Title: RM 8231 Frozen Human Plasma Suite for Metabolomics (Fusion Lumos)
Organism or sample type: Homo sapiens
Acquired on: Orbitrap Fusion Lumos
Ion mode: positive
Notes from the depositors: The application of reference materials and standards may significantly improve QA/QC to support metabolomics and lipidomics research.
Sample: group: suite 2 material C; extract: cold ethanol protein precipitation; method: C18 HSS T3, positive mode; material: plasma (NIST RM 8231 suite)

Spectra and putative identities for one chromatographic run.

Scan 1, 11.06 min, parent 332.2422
53.025:3 57.070:6[C4H9+] 60.080:13[C3H10N+] 69.070:3 71.085:3 81.069:3 85.028:100[C4H5O2+] 95.085:5[C7H11+] 135.116:5[C10H15+] 153.127:6[C10H17O+] 199.974:3 223.787:3 224.172:3 237.067:3 255.158:10[C14H23O4+] 273.032:3 301.748:3 332.242:19[C17H34NO5+ precursor]
Assignment: [M+H]+ of CAR 10:0;O, C17H33NO5 (rule-based lipid annotation).

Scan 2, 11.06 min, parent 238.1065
55.054:5[C4H7+] 73.046:14 74.046:4 84.959:8 91.056:11 97.026:4 107.052:7 120.080:100[C8H10N+] 171.865:4 192.101:6[C11H14NO2+] 193.165:4 224.064:49 226.079:5 238.105:6[C12H16NO4+ precursor]
Assignment: Ion C12H16NO4+, likely [M+H]+ of C12H15NO4; structure open. Class: Carboxylic acids and derivatives. Estimated probability 0.98.
Ranked candidates for C12H15NO4 [M+H]+: N-lactoyl-phenylalanine, CC(O)C(=O)NC(Cc1ccccc1)C(=O)O: 18%; not listed: 82%

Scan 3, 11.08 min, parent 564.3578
87.043:9[C4H7O2+] 89.059:100[C4H9O2+ (piece *CCOCCO)] 131.070:3[C6H11O3+] 133.085:57[C6H13O3+ (piece *CCOCCOCCO)] 177.111:16[C8H17O4+ (piece *CCOCCOCCOCCO)] 221.138:2
Assignment: Neutral formula C24H50O13 ([M+NH4]+); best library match dodecaethylene glycol, SMILES OCCOCCOCCOCCOCCOCCOCCOCCOCCOCCOCCOCCO. Isomers are not excluded. Belongs to Organic oxygen compounds > Organooxygen compounds.

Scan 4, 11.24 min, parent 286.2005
55.054:4 60.080:9[C3H10N+] 61.084:2 85.028:100[C4H5O2+] 86.031:35 97.100:3 98.104:2 144.101:2 228.130:6
Assignment: Lipid: CAR 8:1 (C15H27NO4, [M+H]+).

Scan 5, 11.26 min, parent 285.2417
55.054:15[C4H7+] 56.964:13 57.033:17[C3H5O+] 57.069:66[C4H9+] 67.054:13[C5H7+] 69.069:19[C5H9+] 71.085:28[C5H11+] 81.069:33[C6H9+] 83.085:17[C6H11+] 84.959:22 85.028:100[C4H5O2+] 85.101:14[C6H13+] 95.085:32[C7H11+] 97.101:14[C7H13+] 109.100:15[C8H13+] 268.978:54 270.955:15 285.244:10[C17H33O3+ precursor]
Assignment: The ion is C17H33O3+. Estimated probability 1.00.

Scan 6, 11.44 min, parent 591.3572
73.064:2 87.043:13[C4H7O2+] 89.059:100[C4H9O2+ (piece *CCOCCO)] 131.070:3[C6H11O3+] 133.085:45[C6H13O3+ (piece *CCOCCOCCO)] 177.112:9[C8H17O4+ (piece *CCOCCOCCOCCO)]
Assignment: Putatively HO-PEG13-OH (C26H54O14, [M+H]+): C(COCCOCCOCCOCCOCCOCCO)OCCOCCOCCOCCOCCOCCO Stereochemistry is not determined.

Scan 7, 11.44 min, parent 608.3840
87.043:11[C4H7O2+] 89.059:100[C4H9O2+] 131.070:3 133.085:56[C6H13O3+] 175.096:2 177.112:15[C8H17O4+]
Assignment: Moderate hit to HO-PEG13-OH, OCCOCCOCCOCCOCCOCCOCCOCCOCCOCCOCCOCCOCCO; C26H54O14 as [M+NH4]+. The formula is firmer than the structure.

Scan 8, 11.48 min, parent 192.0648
91.054:4 94.064:16[C6H8N+] 99.007:9[C4H3O3+] 104.049:19[C7H6N+] 118.064:7[C8H8N+] 120.044:2 122.059:2 128.049:2 132.044:17[C8H6NO+] 136.075:3 146.059:100[C9H8NO+] 146.095:3 150.054:11[C8H8NO2+] 164.070:2 174.054:14[C10H8NO2+] 192.065:6[C10H10NO3+ precursor]
Assignment: Ion C10H10NO3+, likely [M+H]+ of C10H9NO3; structure open. Estimated probability 0.87.

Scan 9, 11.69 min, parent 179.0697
55.017:20[C3H3O+] 56.964:8 65.038:14[C5H5+] 67.054:12[C5H7+] 69.033:33[C4H5O+] 79.054:82[C6H7+] 91.054:87[C7H7+] 93.069:13[C7H9+] 95.049:37[C6H7O+] 103.054:37[C8H7+] 105.044:11 105.069:100[C8H9+] 115.054:8[C9H7+] 119.049:56[C8H7O+] 133.064:65[C9H9O+] 151.075:12[C9H11O2+] 161.059:27[C10H9O2+] 179.070:72[C10H11O3+ precursor]
Assignment: The ion is C10H11O3+. May be an in-source fragment. Estimated probability 1.00.

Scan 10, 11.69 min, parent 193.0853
55.017:62[C3H3O+] 55.054:9[C4H7+] 69.033:24[C4H5O+] 79.054:23[C6H7+] 81.069:11[C6H9+] 91.054:59[C7H7+] 93.069:30[C7H9+] 95.048:11[C6H7O+] 105.069:23[C8H9+] 119.085:23[C9H11+] 121.064:9[C8H9O+] 147.043:31[C9H7O2+] 147.080:44[C10H11O+] 151.038:13[C8H7O3+] 165.054:76[C9H9O3+] 175.075:22[C11H11O2+] 178.062:15[C10H10O3+•] 193.085:100[C11H13O3+ precursor]
Assignment: The ion is C11H13O3+. May be an in-source fragment. Estimated probability 0.99.

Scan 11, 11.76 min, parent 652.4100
73.064:2[C4H9O+] 87.043:14[C4H7O2+] 89.059:100[C4H9O2+] 131.070:4[C6H11O3+] 133.085:59[C6H13O3+] 175.096:2[C8H15O4+] 177.111:16[C8H17O4+] 221.137:2[C10H21O5+]
Assignment: Level 3: C28H58O15 | [M+NH4]+ | HO-PEG14-OH or isomer | OCCOCCOCCOCCOCCOCCOCCOCCOCCOCCOCCOCCOCCOCCO

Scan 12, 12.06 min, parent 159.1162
55.054:35[C4H7+] 91.054:37[C7H7+] 105.069:6[C8H9+] 115.054:23[C9H7+] 116.061:5 117.069:100[C9H9+] 119.085:2 128.061:2 129.069:11[C10H9+] 130.077:4 130.981:3 131.085:15[C10H11+] 144.056:2 144.093:5 144.997:2 159.116:25[C12H15+ precursor]
Assignment: The ion is C12H15+. Estimated probability 0.99.

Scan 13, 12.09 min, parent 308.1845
60.081:4[C3H10N+] 85.028:100[C4H5O2+] 123.044:5[C7H7O2+] 147.080:20[C10H11O+] 165.091:14[C10H13O2+] 249.112:16 308.185:9[C17H26NO4+ precursor]
Assignment: The ion is C17H26NO4+. Estimated probability 1.00.

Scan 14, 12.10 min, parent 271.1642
55.054:35[C4H7+] 57.069:7 67.054:4[C5H7+] 69.033:3[C4H5O+] 69.069:5[C5H9+] 81.069:5[C6H9+] 83.060:12[C4H7N2+] 83.085:11[C6H11+] 84.044:54[C4H6NO+] 95.085:4 97.100:19[C7H13+] 101.070:14[C4H9N2O+] 125.095:27[C8H13O+] 129.065:16[C5H9N2O2+] 130.049:100[C5H8NO3+] 142.122:9[C8H16NO+] 147.076:29[C5H11N2O3+] 271.164:5[C13H23N2O4+ precursor]
Assignment: C13H22N2O4, seen as [M+H]+: FA 8:1 amide of glutamine. (N-acyl amide)

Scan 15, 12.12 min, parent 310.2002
60.081:12[C3H10N+] 67.054:9[C5H7+] 81.069:10[C6H9+] 85.028:100[C4H5O2+] 93.069:4 123.116:41[C9H15+] 144.101:3 151.111:5[C10H15O+] 253.142:12[C14H21O4+]
Assignment: The ion is C17H28NO4+. Class: Fatty Acyls. Estimated probability 0.97.

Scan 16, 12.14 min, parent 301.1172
182.095:2 187.086:2 198.078:3 199.122:4[C13H15N2+] 210.090:6[C14H12NO+] 211.086:2 212.094:7 213.101:7[C13H13N2O+] 226.073:5 227.081:4[C13H11N2O2+] 227.117:31[C14H15N2O+] 237.101:2 238.085:3 240.088:15[C14H12N2O2+•] 241.096:32[C14H13N2O2+] 255.112:100[C15H15N2O2+] 283.107:22 301.117:4[C16H17N2O4+ precursor]
Assignment: Ion C16H17N2O4+, likely [M+H]+ of C16H16N2O4; structure open. Estimated probability 0.84.

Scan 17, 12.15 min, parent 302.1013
134.059:2 136.075:2 162.054:14[C9H8NO2+] 172.111:3 186.090:4 200.106:10[C13H14NO+] 210.090:2 214.085:5[C13H12NO2+] 228.064:4 228.101:17[C14H14NO2+] 228.121:5 241.093:4 242.100:8 255.111:2 256.096:100[C15H14NO3+] 284.088:3 284.112:4 302.102:5[C16H16NO5+ precursor]
Assignment: Ion C16H16NO5+, likely [M+H]+ of C16H15NO5; structure open. Estimated probability 0.83.

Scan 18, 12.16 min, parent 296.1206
70.065:16[C4H8N+] 209.029:2 210.036:69[C13H8NS+ (piece *C1=Nc2ccccc2Sc2ccccc21)] 221.106:23[C15H13N2+] 227.063:14[C13H11N2S+] 242.062:3 247.122:4[C17H15N2+] 253.078:56[C15H13N2S+] 279.094:10[C17H15N2S+] 296.120:100[C17H18N3S+ precursor]
Assignment: Level 2: C17H17N3S | [M+H]+ | c1ccc2c(c1)N=C(N1CCNCC1)c1ccccc1S2. Compound class: Benzothiazepines.

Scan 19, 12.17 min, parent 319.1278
62.981:13 67.054:12[C5H7+] 136.075:9[C8H10NO+] 138.054:16[C7H8NO2+] 188.069:15[C11H10NO2+] 214.085:20[C13H12NO2+] 215.093:7 216.064:10[C12H10NO3+] 228.101:18[C14H14NO2+] 241.096:15[C14H13N2O2+] 242.080:40[C14H12NO3+] 255.112:22[C15H15N2O2+] 256.096:100[C15H14NO3+] 273.122:28[C15H17N2O3+] 274.106:71[C15H16NO4+] 283.107:16[C16H15N2O3+] 284.091:19 302.101:11
Assignment: The ion is C16H19N2O5+. Estimated probability 0.99.

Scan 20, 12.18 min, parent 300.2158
60.081:9[C3H10N+] 69.070:15[C5H9+] 85.028:100[C4H5O2+] 111.116:8[C8H15+] 139.111:10[C9H15O+] 144.101:2 171.065:2 241.143:7 300.216:11[C16H30NO4+ precursor]
Assignment: Level 3: CAR 9:1 | C16H29NO4 | [M+H]+. Double-bond position and branching are not determined.

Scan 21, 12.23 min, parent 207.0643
55.054:2 67.054:3 79.054:11[C6H7+] 81.069:3 91.054:3 95.048:4[C6H7O+] 95.085:2 105.069:3 119.085:2 123.043:3 151.038:3 175.038:3 177.017:2 178.064:7 179.033:100[C9H7O4+] 196.075:39 207.065:25[C11H11O4+ precursor]
Assignment: The ion is C11H11O4+. Estimated probability 0.99.

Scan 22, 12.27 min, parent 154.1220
55.054:13[C4H7+] 56.049:11[C3H6N+] 59.940:19 67.054:20[C5H7+] 80.049:20[C5H6N+] 82.065:14[C5H8N+] 83.072:27 94.065:17[C6H8N+] 95.085:18[C7H11+] 108.080:29[C7H10N+] 112.039:11 112.075:11[C6H10NO+] 122.059:15 126.091:21[C7H12NO+] 127.054:20 136.075:16 145.064:25 154.122:100[C9H16NO+ precursor]
Assignment: The ion is C9H16NO+. Estimated probability 0.97.

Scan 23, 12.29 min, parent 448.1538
98.096:22[C6H12N+] 148.075:4[C9H10NO+ (piece *c1ccc2c(c1)N=C(O)CC2)] 164.070:8[C9H10NO2+ (piece *Oc1ccc2c(c1)N=C(O)CC2)] 176.070:27[C10H10NO2+ (piece *COc1ccc2c(c1)N=C(O)CC2)] 188.003:3 218.117:14[C13H16NO2+ (piece *CCCCOc1ccc2c(c1)N=C(O)CC2)] 243.044:4 285.091:100[C14H19Cl2N2+ (piece *CCCCN1CCN(c2cccc(Cl)c2Cl)CC1)] 287.088:11 448.153:70[C23H28Cl2N3O2+ precursor]
Assignment: C23H27Cl2N3O2, seen as [M+H]+. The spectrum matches Aripiprazole, OC1=Nc2cc(OCCCCN3CCN(c4cccc(Cl)c4Cl)CC3)ccc2CC1 (MSI level 2). (Organoheterocyclic compounds > Diazinanes)

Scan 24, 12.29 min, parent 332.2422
60.080:12[C3H10N+] 69.069:5[C5H9+] 85.028:100[C4H5O2+] 103.038:3 135.116:3 144.101:4 145.049:8[C6H9O4+] 153.126:3 205.096:3 255.158:3 332.242:23[C17H34NO5+ precursor]
Assignment: Level 3: CAR 10:0;O | C17H33NO5 | [M+H]+. Only the carbons, unsaturation and extra oxygens of the chain are known.

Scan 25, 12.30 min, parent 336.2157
55.054:2 57.033:2 60.080:9[C3H10N+] 81.070:3 83.085:2 85.028:100[C4H5O2+] 91.053:8[C7H7+] 93.069:3 105.069:5[C8H9+] 119.085:4 121.101:2 133.100:6[C10H13+] 144.101:3 147.116:13[C11H15+] 157.048:2 175.111:7[C12H15O+] 277.142:9[C16H21O4+] 336.217:17[C19H30NO4+ precursor]
Assignment: The ion is C19H30NO4+. Class: Fatty Acyls. Estimated probability 1.00.

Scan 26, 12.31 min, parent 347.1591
55.017:4 73.028:5[C3H5O2+] 85.028:16[C4H5O2+] 86.031:3 101.023:9[C4H5O3+] 107.085:3 135.116:4 146.096:4 174.090:4 187.123:4[C12H15N2+] 215.093:3 215.117:100[C13H15N2O+] 269.127:9[C16H17N2O2+] 301.104:3 301.155:5 315.127:3 315.160:7 332.134:3
Assignment: Best ion formula, uncertain: C18H23N2O5+. Estimated probability 0.60.

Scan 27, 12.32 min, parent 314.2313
60.081:11[C3H10N+] 61.084:2 69.070:3 85.028:100[C4H5O2+] 86.031:29 243.112:3 256.162:6 269.128:3
Assignment: [M+H]+ of CAR 10:1, C17H31NO4 (rule-based lipid annotation).

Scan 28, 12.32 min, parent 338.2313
57.033:2 60.080:14[C3H10N+] 67.054:3 79.053:8[C6H7+] 81.069:5[C6H9+] 85.028:100[C4H5O2+] 93.069:13[C7H9+] 95.085:3 107.085:5[C8H11+] 133.100:5[C10H13+] 135.116:14[C10H15+] 144.101:4[C7H14NO2+] 149.131:6[C11H17+] 157.048:3 159.116:3 177.126:4[C12H17O+] 279.158:6[C16H23O4+] 338.231:22[C19H32NO4+ precursor]
Assignment: Lipid: CAR 12:3 (C19H31NO4, [M+H]+). The chain is known only by its carbons and double bonds.

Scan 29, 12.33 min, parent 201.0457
55.054:3 81.069:5 83.085:2 91.054:2 106.943:2 108.959:2 115.053:3 117.069:2 131.085:3 145.100:3 159.116:2 164.020:3 165.069:60[C13H9+] 166.077:100[C13H10+•] 183.080:3 193.075:3 201.046:23[C13H10Cl+ precursor]
Assignment: The ion is C13H10Cl+. Class: Benzene and substituted derivatives. Estimated probability 0.97.
